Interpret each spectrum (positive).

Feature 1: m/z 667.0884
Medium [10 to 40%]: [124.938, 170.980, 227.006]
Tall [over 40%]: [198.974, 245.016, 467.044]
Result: No annotation. RT 550 s.

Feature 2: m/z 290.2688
Short [up to 10%]: [71.086 [C5H11+], 74.060 [C3H8NO+], 86.060 [C4H8NO+], 118.086 [C5H12NO2+], 122.081 [C4H12NO3+], 169.086, 258.056, 272.259 [C16H34NO2+ (H2O lost)]]
Medium [10 to 40%]: [88.076 [C4H10NO+]]
Tall [over 40%]: [242.248 [C15H32NO+ (CH4O2 lost)], 290.269 [C16H36NO3+ (precursor)]]
Result: The ion is C16H36NO3+. Likely class: Organonitrogen compounds. Estimated probability 0.99. RT 569 s.

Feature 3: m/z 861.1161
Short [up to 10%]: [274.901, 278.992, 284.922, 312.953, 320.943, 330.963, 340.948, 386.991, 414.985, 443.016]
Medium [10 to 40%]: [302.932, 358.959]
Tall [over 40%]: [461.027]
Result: No confident match or formula. RT 545 s.

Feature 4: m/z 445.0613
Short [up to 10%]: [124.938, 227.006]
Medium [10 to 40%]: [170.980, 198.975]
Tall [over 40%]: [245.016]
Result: No annotation. RT 552 s.

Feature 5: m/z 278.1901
Short [up to 10%]: [129.070 [C10H9+], 178.078 [C14H10+•], 179.085 [C14H11+ (C6H13N lost)], 204.094]
Medium [10 to 40%]: [84.081 [C5H10N+], 105.070 [C8H9+], 117.070 [C9H9+], 155.086 [C12H11+], 191.086 [C15H11+ (C5H13N lost)], 205.102 [C16H13+ (*C=C1c2ccccc2CCc2ccccc21)], 218.109 [C17H14+•], 233.133 [C18H17+ (C2H7N lost)]]
Tall [over 40%]: [91.054 [C7H7+ benzyl/tropylium], 278.190 [C20H24N+ (precursor)]]
Result: [M+H]+ of Amitriptyline (C20H23N); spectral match. CN(C)CCC=C1c2ccccc2CCc2ccccc21. RT 542 s.

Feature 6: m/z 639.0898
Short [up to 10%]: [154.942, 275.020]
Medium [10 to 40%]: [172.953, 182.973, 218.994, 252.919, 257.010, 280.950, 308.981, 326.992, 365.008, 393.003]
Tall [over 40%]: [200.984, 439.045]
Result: No confident match or formula. RT 551 s.

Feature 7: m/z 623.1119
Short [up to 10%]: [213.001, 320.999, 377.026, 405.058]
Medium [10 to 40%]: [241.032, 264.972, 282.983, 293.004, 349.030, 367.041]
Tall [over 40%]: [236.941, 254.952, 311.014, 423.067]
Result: No annotation. RT 542 s.

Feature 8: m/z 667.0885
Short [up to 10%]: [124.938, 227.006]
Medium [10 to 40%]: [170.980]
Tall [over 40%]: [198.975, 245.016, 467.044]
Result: Unassigned. RT 540 s.

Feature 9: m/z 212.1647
Medium [10 to 40%]: [81.070 [C6H9+], 93.070 [C7H9+], 94.065 [C6H8N+], 95.086 [C7H11+], 97.065 [C6H9O+], 100.076 [C5H10NO+], 107.086 [C8H11+], 111.081 [C7H11O+], 121.101 [C9H13+ (C3H9NO2 lost)], 167.143 [C11H19O+ (CH3NO lost)]]
Tall [over 40%]: [83.086 [C6H11+], 149.133 [C11H17+ (CH5NO2 lost)], 166.159 [C11H20N+ (CH2O2 lost)], 212.165 [C12H22NO2+ (precursor)]]
Result: The ion is C12H22NO2+. Estimated probability 1.00. RT 576 s.

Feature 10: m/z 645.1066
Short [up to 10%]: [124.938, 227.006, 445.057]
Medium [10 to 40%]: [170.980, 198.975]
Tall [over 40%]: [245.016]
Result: Not annotated. RT 534 s.

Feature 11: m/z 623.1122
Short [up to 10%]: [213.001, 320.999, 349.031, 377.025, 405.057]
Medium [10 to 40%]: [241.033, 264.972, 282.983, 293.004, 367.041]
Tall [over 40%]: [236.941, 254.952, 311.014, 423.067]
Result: Not annotated. RT 545 s.

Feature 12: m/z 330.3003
Medium [10 to 40%]: [71.086 [C5H11+], 79.054 [C6H7+], 83.086 [C6H11+], 85.101 [C6H13+], 107.086 [C8H11+], 109.101 [C8H13+], 121.101 [C9H13+], 135.117 [C10H15+], 205.195, 259.242 [C19H31+ (H9NO3 lost)]]
Tall [over 40%]: [81.070 [C6H9+], 95.086 [C7H11+], 294.279 [C19H36NO+ (2 H2O lost)], 312.289 [C19H38NO2+ (H2O lost)]]
Result: Ion C19H40NO3+, likely [M+H]+ of C19H39NO3; structure open. Estimated probability 0.87. RT 567 s.

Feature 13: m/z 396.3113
Short [up to 10%]: [81.070 [C6H9+], 95.086 [C7H11+], 107.086 [C8H11+], 119.086 [C9H11+], 120.044 [C7H6NO+], 121.101 [C9H13+], 133.102 [C10H13+], 173.133 [C13H17+], 179.107 [C11H15O2+], 233.154, 378.301 [C23H40NO3+ (H2O lost)]]
Medium [10 to 40%]: [74.060 [C3H8NO+], 83.086 [C6H11+]]
Tall [over 40%]: [396.311 [C23H42NO4+ (precursor)]]
Result: Best ion formula, uncertain: C23H42NO4+. Estimated probability 0.88. RT 583 s.

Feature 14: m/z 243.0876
Short [up to 10%]: [145.076 [C9H9N2+ (C3H2N2O2 lost)], 170.072 [C10H8N3+ (C2H3NO2 lost)], 198.066 [C11H8N3O+ (CH3NO lost)], 200.082 [C11H10N3O+ (HNCO lost)]]
Medium [10 to 40%]: [172.087 [C10H10N3+ (C2HNO2 lost)], 216.077 [C11H10N3O2+ (HCN lost)]]
Tall [over 40%]: [243.088 [C12H11N4O2+ (precursor)]]
Result: [M+H]+, C12H10N4O2, Cc1cc2nc3nc(O)nc(O)c3nc2cc1C, lumichrome [level 2]. RT 544 s.

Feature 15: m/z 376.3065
Short [up to 10%]: [83.086 [C6H11+], 86.097 [C5H12N+], 93.070 [C7H9+], 99.044 [C5H7O2+], 109.101 [C8H13+], 121.101 [C9H13+]]
Medium [10 to 40%]: [81.070 [C6H9+], 95.086 [C7H11+], 276.232 [C18H30NO+], 294.243 [C18H32NO2+ (C2H10O3 lost)], 294.280 [C19H36NO+ (CH6O4 lost)], 322.273 [C20H36NO2+ (3 H2O lost)], 358.296 [C20H40NO4+ (H2O lost)]]
Tall [over 40%]: [376.308 [C20H42NO5+ (precursor)]]
Result: Ion C20H42NO5+, likely [M+H]+ of C20H41NO5; structure open. Estimated probability 0.90. RT 565 s.

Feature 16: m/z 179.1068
Short [up to 10%]: [119.086 [C9H11+ (C2H4O2 lost)], 121.065 [C8H9O+ (C3H6O lost)]]
Medium [10 to 40%]: [91.054 [C7H7+ (C4H8O2 lost)], 92.058, 93.070 [C7H9+ (C4H6O2 lost)], 105.070 [C8H9+ (C3H6O2 lost)], 107.086 [C8H11+ (C3H4O2 lost)], 119.049 [C8H7O+ (C3H8O lost)], 120.053, 137.096 [C9H13O+ (C2H2O lost)], 161.096 [C11H13O+ (H2O lost)], 172.953]
Tall [over 40%]: [133.101 [C10H13+ (CH2O2 lost)], 179.107 [C11H15O2+ (precursor)]]
Result: The ion is C11H15O2+. Estimated probability 1.00. RT 547 s.

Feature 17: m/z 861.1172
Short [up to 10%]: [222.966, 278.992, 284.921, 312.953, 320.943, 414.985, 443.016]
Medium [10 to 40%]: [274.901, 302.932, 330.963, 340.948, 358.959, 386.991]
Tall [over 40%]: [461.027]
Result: No confident match or formula. RT 535 s.

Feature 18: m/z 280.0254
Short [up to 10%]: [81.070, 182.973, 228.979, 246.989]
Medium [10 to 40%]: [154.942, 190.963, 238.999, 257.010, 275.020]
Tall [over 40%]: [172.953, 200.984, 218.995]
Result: No annotation. RT 550 s.

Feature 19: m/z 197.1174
Short [up to 10%]: [91.054 [C7H7+], 95.049 [C6H7O+], 119.086 [C9H11+ (C2H6O3 lost)], 121.065 [C8H9O+ (C3H8O2 lost)], 137.096 [C9H13O+ (C2H4O2 lost)], 151.112 [C10H15O+ (CH2O2 lost)]]
Medium [10 to 40%]: [93.070 [C7H9+], 105.070 [C8H9+ (C3H8O3 lost)], 161.096 [C11H13O+ (2 H2O lost)]]
Tall [over 40%]: [107.086 [C8H11+ (C3H6O3 lost)], 133.101 [C10H13+ (CH2O2 + H2O lost)], 135.117 [C10H15+ (CH2O3 lost)], 179.107 [C11H15O2+ (H2O lost)], 197.117 [C11H17O3+ (precursor)]]
Result: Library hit: Loliolide; C11H16O3; [M+H]+; CC1(C)CC(O)CC2(C)OC(=O)C=C12. RT 544 s.

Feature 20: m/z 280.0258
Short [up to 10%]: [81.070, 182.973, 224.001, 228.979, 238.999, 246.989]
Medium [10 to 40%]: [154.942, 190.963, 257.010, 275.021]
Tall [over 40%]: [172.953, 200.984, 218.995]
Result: No confident match or formula. RT 559 s.

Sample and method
Sample origin: Penicillium
Instrument: Q Exactive
Method: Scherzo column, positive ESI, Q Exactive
Time: 24 h
Material: fungal Mycelia
Extract: methanol-water (1:1)
Project: Tomato Endophyte Positive Mode
Keywords: Tomato, Endophyte
